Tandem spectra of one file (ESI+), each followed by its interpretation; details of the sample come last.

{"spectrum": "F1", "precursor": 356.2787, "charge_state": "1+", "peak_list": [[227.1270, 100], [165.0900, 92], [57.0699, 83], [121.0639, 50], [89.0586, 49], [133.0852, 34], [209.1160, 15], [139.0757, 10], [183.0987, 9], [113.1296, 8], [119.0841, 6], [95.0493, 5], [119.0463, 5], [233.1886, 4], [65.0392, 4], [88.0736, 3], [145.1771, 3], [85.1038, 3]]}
Ion formula C20H38NO4+; adduct and structure open. Likely class: Benzene and substituted derivatives. RT 16.4 min.
Peak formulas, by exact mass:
  57.0699 C4H9+
  95.0493 C6H7O+
  119.0841 C9H11+
  121.0639 C8H9O+
  139.0757 C8H11O2+
  165.0900 C10H13O2+
  227.1270 C12H19O4+

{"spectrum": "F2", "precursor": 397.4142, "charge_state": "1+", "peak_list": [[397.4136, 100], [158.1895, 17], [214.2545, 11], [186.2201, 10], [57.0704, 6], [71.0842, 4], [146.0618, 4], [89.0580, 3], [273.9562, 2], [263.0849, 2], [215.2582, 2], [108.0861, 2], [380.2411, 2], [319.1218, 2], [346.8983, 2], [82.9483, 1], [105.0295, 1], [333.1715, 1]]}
Ion formula C25H53N2O+; adduct and structure open. RT 14.6 min.
Peak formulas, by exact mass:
  57.0704 C4H9+
  158.1895 C10H24N+
  186.2201 C12H28N+
  397.4136 precursor

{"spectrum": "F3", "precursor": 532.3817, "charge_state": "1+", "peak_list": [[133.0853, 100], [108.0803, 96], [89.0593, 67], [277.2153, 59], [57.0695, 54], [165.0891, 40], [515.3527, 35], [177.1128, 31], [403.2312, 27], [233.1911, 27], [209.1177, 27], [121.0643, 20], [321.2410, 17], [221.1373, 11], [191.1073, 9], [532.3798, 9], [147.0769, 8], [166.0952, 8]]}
Ion formula C28H54NO8+; adduct and structure open. Likely class: Benzene and substituted derivatives. RT 16.6 min.
Peak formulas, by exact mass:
  57.0695 C4H9+
  121.0643 C8H9O+
  277.2153 C18H29O2+
  403.2312 C20H35O8+
  532.3798 precursor

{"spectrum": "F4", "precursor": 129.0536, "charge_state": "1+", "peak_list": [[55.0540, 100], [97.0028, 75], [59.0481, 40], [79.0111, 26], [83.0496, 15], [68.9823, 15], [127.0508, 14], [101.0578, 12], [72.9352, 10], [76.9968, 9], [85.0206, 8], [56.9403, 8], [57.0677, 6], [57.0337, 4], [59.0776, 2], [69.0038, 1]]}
Ion formula C6H9O3+; adduct and structure open. May be an in-source fragment. RT 15.6 min.
Peak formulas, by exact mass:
  55.0540 C4H7+ (loss of C2H2O3)
  57.0337 C3H5O+ (loss of C3H4O2)
  59.0481 C3H7O+ (loss of C3H2O2)
  83.0496 C5H7O+ (loss of CH2O2)

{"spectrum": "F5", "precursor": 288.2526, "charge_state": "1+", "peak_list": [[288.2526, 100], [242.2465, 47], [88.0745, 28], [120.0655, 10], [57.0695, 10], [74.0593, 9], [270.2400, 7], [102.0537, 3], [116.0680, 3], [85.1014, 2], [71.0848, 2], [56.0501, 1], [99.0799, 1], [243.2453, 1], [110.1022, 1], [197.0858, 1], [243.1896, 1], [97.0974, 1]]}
Ion formula C16H34NO3+; adduct and structure open. Likely class: Carboxylic acids and derivatives. RT 14.9 min.
Peak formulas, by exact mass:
  57.0695 C4H9+
  71.0848 C5H11+
  74.0593 C3H8NO+
  85.1014 C6H13+
  88.0745 C4H10NO+
  102.0537 C4H8NO2+
  120.0655 C4H10NO3+
  242.2465 C15H32NO+ (loss of CH2O2)
  288.2526 precursor

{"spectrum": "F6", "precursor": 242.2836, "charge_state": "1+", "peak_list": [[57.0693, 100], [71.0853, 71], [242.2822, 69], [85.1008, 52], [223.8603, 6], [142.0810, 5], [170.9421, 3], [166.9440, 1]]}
Ion formula C16H36N+; adduct and structure open. RT 15.9 min.
Peak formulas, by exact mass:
  57.0693 C4H9+
  71.0853 C5H11+
  85.1008 C6H13+
  242.2822 precursor

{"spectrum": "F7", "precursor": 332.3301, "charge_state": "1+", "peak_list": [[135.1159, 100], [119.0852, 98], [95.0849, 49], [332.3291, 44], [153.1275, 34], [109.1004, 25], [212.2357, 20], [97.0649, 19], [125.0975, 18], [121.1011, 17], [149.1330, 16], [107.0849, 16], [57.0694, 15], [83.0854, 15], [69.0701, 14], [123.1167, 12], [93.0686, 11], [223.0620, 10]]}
C23H42N+; most likely C23H42N as [M]+. No structure assigned. RT 15.1 min.
Peak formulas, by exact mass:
  57.0694 C4H9+
  69.0701 C5H9+
  83.0854 C6H11+
  93.0686 C7H9+
  95.0849 C7H11+
  107.0849 C8H11+
  109.1004 C8H13+
  119.0852 C9H11+
  121.1011 C9H13+
  123.1167 C9H15+
  135.1159 C10H15+
  212.2357 C14H30N+
  332.3291 precursor
Structure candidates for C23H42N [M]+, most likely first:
  dodecyl-[(4-ethylphenyl)methyl]-dimethylazanium, CCCCCCCCCCCC[N+](C)(C)Cc1ccc(CC)cc1 (48%)
  none of these (52%)

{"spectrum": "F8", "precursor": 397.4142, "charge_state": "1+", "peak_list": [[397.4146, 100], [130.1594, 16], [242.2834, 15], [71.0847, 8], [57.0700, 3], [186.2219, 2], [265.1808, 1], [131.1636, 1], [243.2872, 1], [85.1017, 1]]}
C25H53N2O+; most likely C25H52N2O as [M+H]+. No structure assigned. Likely class: Organic carbonic acids and derivatives. RT 16.6 min.
Peak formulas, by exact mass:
  57.0700 C4H9+
  71.0847 C5H11+
  130.1594 C8H20N+
  186.2219 C12H28N+
  242.2834 C16H36N+
  397.4146 precursor
Structure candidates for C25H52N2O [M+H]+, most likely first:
  CCCCCCCCCCCCCCCCNC(=O)NCCCCCCCC (in silico) (21%)
  1,1,3-tris(2-ethylhexyl)urea, CCCCC(CC)CNC(=O)N(CC(CC)CCCC)CC(CC)CCCC (4%)
  none of these (75%)

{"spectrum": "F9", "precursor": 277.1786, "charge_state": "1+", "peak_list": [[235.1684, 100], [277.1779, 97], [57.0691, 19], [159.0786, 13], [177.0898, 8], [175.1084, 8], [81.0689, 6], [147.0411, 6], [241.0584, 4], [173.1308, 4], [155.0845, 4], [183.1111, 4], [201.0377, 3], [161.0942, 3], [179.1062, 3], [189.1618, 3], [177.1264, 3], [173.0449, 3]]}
Ion formula C17H25O3+; adduct and structure open. RT 15.1 min.
Peak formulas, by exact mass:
  57.0691 C4H9+
  81.0689 C6H9+
  177.0898 C11H13O2+
  235.1684 C15H23O2+ (loss of C2H2O)
  277.1779 precursor

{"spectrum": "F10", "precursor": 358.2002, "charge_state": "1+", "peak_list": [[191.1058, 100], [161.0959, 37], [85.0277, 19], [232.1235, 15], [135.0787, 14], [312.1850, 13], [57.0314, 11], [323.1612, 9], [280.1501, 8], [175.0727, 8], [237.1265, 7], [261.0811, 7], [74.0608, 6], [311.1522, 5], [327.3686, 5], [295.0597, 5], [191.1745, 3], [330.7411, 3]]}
Ion formula C21H28NO4+; adduct and structure open. Likely class: Benzene and substituted derivatives. RT 14.8 min.
Peak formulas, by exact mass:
  85.0277 C4H5O2+
  161.0959 C11H13O+
  191.1058 C12H15O2+
  232.1235 C18H16+•
  237.1265 C17H17O+
  323.1612 C21H23O3+ (loss of H2O + NH3)

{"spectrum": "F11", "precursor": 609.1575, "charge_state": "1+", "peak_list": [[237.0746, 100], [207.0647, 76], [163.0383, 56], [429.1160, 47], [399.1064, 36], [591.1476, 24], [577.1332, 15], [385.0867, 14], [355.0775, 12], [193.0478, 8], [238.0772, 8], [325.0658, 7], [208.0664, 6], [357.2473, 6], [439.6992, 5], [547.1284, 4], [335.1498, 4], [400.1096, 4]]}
C31H29O13+; most likely C31H28O13 as [M+H]+. No structure assigned. RT 15.5 min.
Peak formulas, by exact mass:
  163.0383 C9H7O3+
  193.0478 C10H9O4+
  207.0647 C11H11O4+
  237.0746 C12H13O5+
  399.1064 C21H19O8+
  429.1160 C22H21O9+
  577.1332 C30H25O12+ (loss of CH4O)
  591.1476 C31H27O12+ (loss of H2O)

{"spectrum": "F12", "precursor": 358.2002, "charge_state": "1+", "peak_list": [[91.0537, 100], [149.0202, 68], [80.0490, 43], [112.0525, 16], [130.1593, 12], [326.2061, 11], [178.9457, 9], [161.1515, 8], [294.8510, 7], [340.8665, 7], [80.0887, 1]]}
Ion formula C21H28NO4+; adduct and structure open. RT 15.7 min.
Peak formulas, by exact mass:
  80.0490 C5H6N+
  91.0537 C7H7+
  130.1593 C8H20N+

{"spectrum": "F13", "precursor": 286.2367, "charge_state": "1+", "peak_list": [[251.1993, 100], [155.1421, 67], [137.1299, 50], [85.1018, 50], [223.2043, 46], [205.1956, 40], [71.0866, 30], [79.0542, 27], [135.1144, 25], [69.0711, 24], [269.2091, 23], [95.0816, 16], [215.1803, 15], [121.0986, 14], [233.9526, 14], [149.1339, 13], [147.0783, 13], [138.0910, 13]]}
Ion formula C16H32NO3+; adduct and structure open. RT 15.7 min.
Peak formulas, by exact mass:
  79.0542 C6H7+
  85.1018 C6H13+
  138.0910 C8H12NO+
  155.1421 C10H19O+
  223.2043 C15H27O+ (loss of CH5NO2)
  251.1993 C16H27O2+ (loss of H2O + NH3)
  269.2091 C16H29O3+ (loss of NH3)

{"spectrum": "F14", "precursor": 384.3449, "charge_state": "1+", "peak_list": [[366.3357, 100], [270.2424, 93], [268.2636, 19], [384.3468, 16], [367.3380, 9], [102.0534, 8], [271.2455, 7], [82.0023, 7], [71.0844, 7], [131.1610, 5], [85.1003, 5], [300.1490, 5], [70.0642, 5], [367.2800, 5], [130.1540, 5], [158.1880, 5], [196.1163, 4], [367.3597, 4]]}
Ion formula C23H46NO3+; adduct and structure open. RT 15.5 min.
Peak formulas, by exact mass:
  70.0642 C4H8N+
  71.0844 C5H11+
  85.1003 C6H13+
  268.2636 C17H34NO+
  270.2424 C16H32NO2+
  366.3357 C23H44NO2+ (loss of H2O)
  384.3468 precursor

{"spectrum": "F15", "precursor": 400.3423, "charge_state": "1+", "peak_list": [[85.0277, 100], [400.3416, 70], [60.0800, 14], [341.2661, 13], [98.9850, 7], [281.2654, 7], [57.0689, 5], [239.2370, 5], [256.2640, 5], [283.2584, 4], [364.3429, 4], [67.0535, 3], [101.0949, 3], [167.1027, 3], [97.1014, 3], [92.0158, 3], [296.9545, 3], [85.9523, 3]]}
Fragments are those of a acylcarnitine. Mass fits CAR 16:0, C23H45NO4, as [M+H]+. The spectrum gives chain length, not branching or attachment site. RT 16.1 min.
Peak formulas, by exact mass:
  57.0689 C4H9+
  60.0800 C3H10N+
  85.0277 C4H5O2+
  239.2370 C16H31O+
  341.2661 C20H37O4+ (loss of C3H9N)
  400.3416 precursor

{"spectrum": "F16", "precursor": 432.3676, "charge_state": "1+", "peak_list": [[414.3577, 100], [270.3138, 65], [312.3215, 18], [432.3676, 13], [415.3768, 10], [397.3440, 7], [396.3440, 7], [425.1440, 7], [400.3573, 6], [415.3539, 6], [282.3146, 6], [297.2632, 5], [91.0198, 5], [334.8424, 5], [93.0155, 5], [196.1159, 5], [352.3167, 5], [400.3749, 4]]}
Ion formula C24H50NO5+; adduct and structure open. RT 16.5 min.
Peak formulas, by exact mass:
  270.3138 C18H40N+
  282.3146 C19H40N+
  396.3440 C24H46NO3+ (loss of 2 H2O)
  414.3577 C24H48NO4+ (loss of H2O)
  432.3676 precursor

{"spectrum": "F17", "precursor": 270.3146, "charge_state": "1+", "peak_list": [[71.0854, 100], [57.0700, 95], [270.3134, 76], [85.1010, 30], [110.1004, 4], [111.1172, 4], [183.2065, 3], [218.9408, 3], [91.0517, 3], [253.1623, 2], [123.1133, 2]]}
Ion formula C18H40N+; adduct and structure open. Likely class: Organonitrogen compounds. RT 16.5 min.
Peak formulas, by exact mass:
  57.0700 C4H9+
  71.0854 C5H11+
  85.1010 C6H13+
  270.3134 precursor

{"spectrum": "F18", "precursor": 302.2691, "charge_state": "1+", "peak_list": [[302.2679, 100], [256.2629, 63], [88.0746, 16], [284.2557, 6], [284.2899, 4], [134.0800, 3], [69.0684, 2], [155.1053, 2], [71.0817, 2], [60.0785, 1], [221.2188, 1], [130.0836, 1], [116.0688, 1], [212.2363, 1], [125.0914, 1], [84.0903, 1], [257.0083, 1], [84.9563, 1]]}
C17H36NO3+; most likely C17H35NO3 as [M+H]+. No structure assigned. Likely class: Carboxylic acids and derivatives. RT 15.0 min.
Peak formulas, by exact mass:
  88.0746 C4H10NO+
  134.0800 C5H12NO3+
  256.2629 C16H34NO+ (loss of CH2O2)
  284.2557 C17H34NO2+ (loss of H2O)
  302.2679 precursor

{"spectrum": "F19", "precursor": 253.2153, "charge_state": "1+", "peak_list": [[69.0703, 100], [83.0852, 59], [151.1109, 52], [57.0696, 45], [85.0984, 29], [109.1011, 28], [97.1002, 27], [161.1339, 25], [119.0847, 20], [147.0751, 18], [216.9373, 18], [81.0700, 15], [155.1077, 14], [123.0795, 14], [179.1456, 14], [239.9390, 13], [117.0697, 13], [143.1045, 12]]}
Ion formula C16H29O2+; adduct and structure open. RT 14.3 min.
Peak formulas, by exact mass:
  57.0696 C4H9+
  69.0703 C5H9+
  81.0700 C6H9+
  83.0852 C6H11+
  97.1002 C7H13+
  109.1011 C8H13+
  117.0697 C9H9+
  119.0847 C9H11+
  123.0795 C8H11O+
  151.1109 C10H15O+

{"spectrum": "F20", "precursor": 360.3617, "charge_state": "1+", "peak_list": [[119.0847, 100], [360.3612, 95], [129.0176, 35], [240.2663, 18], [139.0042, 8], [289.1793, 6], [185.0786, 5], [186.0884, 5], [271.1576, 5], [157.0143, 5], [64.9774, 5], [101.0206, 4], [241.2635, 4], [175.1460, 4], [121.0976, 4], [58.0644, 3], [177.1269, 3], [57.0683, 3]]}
Ion formula C25H46N+; adduct and structure open. RT 15.9 min.
Peak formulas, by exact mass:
  119.0847 C9H11+
  240.2663 C16H34N+
  360.3612 precursor

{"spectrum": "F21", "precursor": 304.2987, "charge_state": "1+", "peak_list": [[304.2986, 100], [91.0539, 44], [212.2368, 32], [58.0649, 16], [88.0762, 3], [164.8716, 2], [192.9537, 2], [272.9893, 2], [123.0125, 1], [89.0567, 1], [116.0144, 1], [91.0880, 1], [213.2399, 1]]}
Benzododecinium, CCCCCCCCCCCC[N+](C)(C)Cc1ccccc1 or a close isomer (C21H38N, [M]+). Likely class: Benzene and substituted derivatives. RT 14.4 min.
Peak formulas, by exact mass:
  58.0649 C3H8N+
  91.0539 C7H7+
  212.2368 C14H30N+ (loss of C7H8)
  304.2986 precursor
Structure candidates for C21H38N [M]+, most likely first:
  Benzododecinium, CCCCCCCCCCCC[N+](C)(C)Cc1ccccc1 (96%)
  none of these (4%)

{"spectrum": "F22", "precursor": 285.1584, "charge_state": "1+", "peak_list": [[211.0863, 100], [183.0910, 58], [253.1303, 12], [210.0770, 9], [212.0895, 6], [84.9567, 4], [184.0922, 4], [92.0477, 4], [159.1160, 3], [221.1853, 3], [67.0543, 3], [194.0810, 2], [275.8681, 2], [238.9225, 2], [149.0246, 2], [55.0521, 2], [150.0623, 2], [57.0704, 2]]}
C17H21N2O2+; most likely C17H20N2O2 as [M+H]+. No structure assigned. RT 14.6 min.
Peak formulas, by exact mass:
  183.0910 C12H11N2+
  211.0863 C13H11N2O+ (loss of C4H10O)

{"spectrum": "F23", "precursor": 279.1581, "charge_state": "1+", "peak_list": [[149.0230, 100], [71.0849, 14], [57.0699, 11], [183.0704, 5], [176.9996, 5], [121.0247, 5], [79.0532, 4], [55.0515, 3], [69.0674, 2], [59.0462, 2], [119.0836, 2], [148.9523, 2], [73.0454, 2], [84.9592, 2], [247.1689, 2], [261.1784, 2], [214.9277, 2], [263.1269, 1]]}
C16H23O4+; most likely C16H22O4 as [M+H]+. No structure assigned. Likely class: Benzene and substituted derivatives. RT 15.5 min.
Peak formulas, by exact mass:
  57.0699 C4H9+
  71.0849 C5H11+
  149.0230 C8H5O3+
Structure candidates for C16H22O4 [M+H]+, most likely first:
  Octyl hydrogen phthalate, CCCCCCCCOC(=O)c1ccccc1C(=O)O (25%)
  Diisobutyl phthalate, CC(C)COC(=O)c1ccccc1C(=O)OCC(C)C (12%)
  Dibutyl phthalate, CCCCOC(=O)c1ccccc1C(=O)OCCCC (10%)
  1-O-ethyl 2-O-hexyl benzene-1,2-dicarboxylate, CCCCCCOC(=O)c1ccccc1C(=O)OCC (in silico) (3%)
  none of these (50%)

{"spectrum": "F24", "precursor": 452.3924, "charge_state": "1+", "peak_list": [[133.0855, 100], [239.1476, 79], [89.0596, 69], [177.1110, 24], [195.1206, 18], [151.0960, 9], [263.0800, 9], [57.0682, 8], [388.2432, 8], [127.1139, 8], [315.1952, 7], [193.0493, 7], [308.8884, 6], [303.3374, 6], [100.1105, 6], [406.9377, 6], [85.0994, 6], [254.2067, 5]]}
C24H54NO6+; most likely C24H50O6 as [M+NH4]+. No structure assigned. Likely class: Organooxygen compounds. RT 16.1 min.
Peak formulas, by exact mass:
  151.0960 C6H15O4+
  239.1476 C10H23O6+
Structure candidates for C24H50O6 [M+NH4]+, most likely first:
  CCCCCCCCCCCCCCOCCOCCOCCOCCOCCO (30%)
  CCCCCCCCCCCCC(C)OCCOCCOCCOCCOCCO (in silico) (6%)
  CCCCCCCCCCCC(CC)OCCOCCOCCOCCOCCO (in silico) (3%)
  none of these (61%)

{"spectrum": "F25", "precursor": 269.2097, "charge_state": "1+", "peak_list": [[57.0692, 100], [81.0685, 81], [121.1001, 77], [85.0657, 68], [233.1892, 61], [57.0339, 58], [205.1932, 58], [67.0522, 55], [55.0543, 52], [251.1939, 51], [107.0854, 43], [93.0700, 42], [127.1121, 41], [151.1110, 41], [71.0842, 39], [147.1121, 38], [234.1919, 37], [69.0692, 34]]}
Ion formula C16H29O3+; adduct and structure open. RT 15.5 min.
Peak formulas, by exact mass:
  55.0543 C4H7+
  57.0339 C3H5O+
  57.0692 C4H9+
  69.0692 C5H9+
  71.0842 C5H11+
  93.0700 C7H9+
  107.0854 C8H11+
  121.1001 C9H13+
  127.1121 C8H15O+
  151.1110 C10H15O+
  205.1932 C15H25+ (loss of CH2O2 + H2O)
  233.1892 C16H25O+ (loss of 2 H2O)
Structure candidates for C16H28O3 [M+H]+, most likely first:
  COC(C)(C)CCCC(C)CC=CC(C)=CC(=O)O (15%)
  none of these (85%)

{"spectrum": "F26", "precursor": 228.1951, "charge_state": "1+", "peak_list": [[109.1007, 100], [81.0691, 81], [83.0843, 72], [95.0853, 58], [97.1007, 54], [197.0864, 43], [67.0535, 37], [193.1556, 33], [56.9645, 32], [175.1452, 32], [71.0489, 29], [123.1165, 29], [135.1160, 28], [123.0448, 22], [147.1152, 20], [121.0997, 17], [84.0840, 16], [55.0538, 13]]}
Ion formula C13H26NO2+; adduct and structure open. RT 14.8 min.
Peak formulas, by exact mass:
  55.0538 C4H7+
  67.0535 C5H7+
  71.0489 C4H7O+
  81.0691 C6H9+
  83.0843 C6H11+
  95.0853 C7H11+
  97.1007 C7H13+
  109.1007 C8H13+
  123.1165 C9H15+
  135.1160 C10H15+ (loss of C3H11NO2)
  147.1152 C11H15+ (loss of C2H11NO2)

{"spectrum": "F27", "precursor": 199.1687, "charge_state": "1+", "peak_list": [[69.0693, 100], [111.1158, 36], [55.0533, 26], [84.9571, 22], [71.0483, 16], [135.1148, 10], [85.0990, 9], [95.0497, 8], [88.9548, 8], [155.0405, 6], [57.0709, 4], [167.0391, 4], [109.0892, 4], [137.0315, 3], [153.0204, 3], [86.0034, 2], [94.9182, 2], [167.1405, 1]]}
Ion formula C12H23O2+; adduct and structure open. RT 16.4 min.
Peak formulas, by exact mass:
  55.0533 C4H7+
  69.0693 C5H9+
  71.0483 C4H7O+
  95.0497 C6H7O+
  111.1158 C8H15+ (loss of C4H8O2)
Structure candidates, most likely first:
  CC(C)C(=O)OCC(C)(C)C(O)C(C)C as [M+H-H2O]+ (16%)
  (1-hydroxy-2,2,4-trimethylpentan-3-yl) 2-methylpropanoate, CC(C)C(=O)OC(C(C)C)C(C)(C)CO as [M+H-H2O]+ (7%)
  [(Z)-oct-5-enyl] 2-methylpropanoate, CCC=CCCCCOC(=O)C(C)C as [M+H]+ (4%)
  none of these (73%)

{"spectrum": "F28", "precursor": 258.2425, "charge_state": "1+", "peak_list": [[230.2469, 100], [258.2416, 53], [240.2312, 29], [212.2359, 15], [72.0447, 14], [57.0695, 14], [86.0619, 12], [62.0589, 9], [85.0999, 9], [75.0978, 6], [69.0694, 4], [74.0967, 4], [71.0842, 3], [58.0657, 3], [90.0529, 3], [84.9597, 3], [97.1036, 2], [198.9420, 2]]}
C15H32NO2+; most likely C15H31NO2 as [M+H]+. No structure assigned. Likely class: Carboxylic acids and derivatives. RT 16.5 min.
Peak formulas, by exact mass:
  57.0695 C4H9+
  62.0589 C2H8NO+
  69.0694 C5H9+
  72.0447 C3H6NO+
  74.0967 C4H12N+
  85.0999 C6H13+
  212.2359 C14H30N+ (loss of CH2O2)
  230.2469 C14H32NO+ (loss of CO)
  240.2312 C15H30NO+ (loss of H2O)
  258.2416 precursor
Structure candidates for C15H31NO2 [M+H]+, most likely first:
  CCCCCCCCCCCCN(C=O)CCO (in silico) (20%)
  none of these (80%)

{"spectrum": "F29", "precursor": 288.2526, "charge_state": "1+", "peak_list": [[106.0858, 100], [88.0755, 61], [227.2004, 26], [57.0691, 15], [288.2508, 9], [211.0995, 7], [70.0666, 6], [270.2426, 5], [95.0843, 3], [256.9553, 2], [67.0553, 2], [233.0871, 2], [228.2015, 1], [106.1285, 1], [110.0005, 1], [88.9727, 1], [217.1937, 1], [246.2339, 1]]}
Level 2: Lauryl diethanolamide | C16H33NO3 | [M+H]+ | C(CCCCCCCCCC)C(=O)N(CCO)CCO Branching and double-bond position are not determined by this spectrum. RT 15.6 min.
Peak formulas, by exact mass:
  57.0691 C4H9+
  88.0755 C4H10NO+
  95.0843 C7H11+
  106.0858 C4H12NO2+
  227.2004 C14H27O2+ (loss of C2H7NO)
  270.2426 C16H32NO2+ (loss of H2O)
  288.2508 precursor

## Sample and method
Species: Mus musculus
Instrument: 6545 Q-TOF LC/MS
Sample: treatment: sham (no EV treatment); extract: chloroform-methanol-water (1:3:1); material: bronchoalveolar lavage fluid; latitude and longitude as deposited: 40.00 N, 83.02 W; health: ARDS model
Project: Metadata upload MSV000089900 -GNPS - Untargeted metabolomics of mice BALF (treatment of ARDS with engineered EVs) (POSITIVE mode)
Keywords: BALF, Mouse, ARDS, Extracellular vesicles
